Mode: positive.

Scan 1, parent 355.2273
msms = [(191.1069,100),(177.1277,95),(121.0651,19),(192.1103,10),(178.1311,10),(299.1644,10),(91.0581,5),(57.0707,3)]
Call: C23H31O3+; most likely C23H30O3 as [M+H]+. No structure assigned. Class: Benzene and substituted derivatives. tR 2.5 min.
Candidates for C23H30O3 [M+H]+, with the chance of each: Cc1cc(C(C)(C)C)cc(Cc2cc(C(C)(C)C)cc(C=O)c2O)c1O, p=0.14; not listed, p=0.86
Peaks: 121.0651 C8H9O+; 177.1277 C12H17O+; 191.1069 C12H15O2+; 299.1644 C19H23O3+ loss of C4H8

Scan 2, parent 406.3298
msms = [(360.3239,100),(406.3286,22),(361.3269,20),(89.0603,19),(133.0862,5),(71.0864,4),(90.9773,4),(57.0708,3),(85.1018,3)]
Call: The ion is C23H45NNaO3+. This ion alone may not settle the call. tR 2.4 min.
Peaks: 71.0864 C5H11+; 360.3239 C22H43NNaO+ loss of CH2O2; 406.3286 C23H45NNaO3+ precursor

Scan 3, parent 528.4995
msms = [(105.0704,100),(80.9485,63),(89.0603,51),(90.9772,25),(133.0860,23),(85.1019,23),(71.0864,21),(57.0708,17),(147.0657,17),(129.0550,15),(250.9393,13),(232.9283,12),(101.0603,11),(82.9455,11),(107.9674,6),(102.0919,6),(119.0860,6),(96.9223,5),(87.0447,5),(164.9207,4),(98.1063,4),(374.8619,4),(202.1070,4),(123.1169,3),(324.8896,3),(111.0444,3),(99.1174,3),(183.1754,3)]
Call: The ion is C32H66NO4+. This ion alone may not settle the call. tR 2.3 min.
Peaks: 57.0708 C4H9+; 71.0864 C5H11+; 85.1019 C6H13+; 87.0447 C4H7O2+; 101.0603 C5H9O2+; 105.0704 C8H9+; 119.0860 C9H11+; 129.0550 C6H9O3+; 147.0657 C6H11O4+

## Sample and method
Source: Mus musculus
Mass spectrometer: Q Exactive Plus
Strain: Neuro-2a
Treatment: imidacloprid
Material: cells
Data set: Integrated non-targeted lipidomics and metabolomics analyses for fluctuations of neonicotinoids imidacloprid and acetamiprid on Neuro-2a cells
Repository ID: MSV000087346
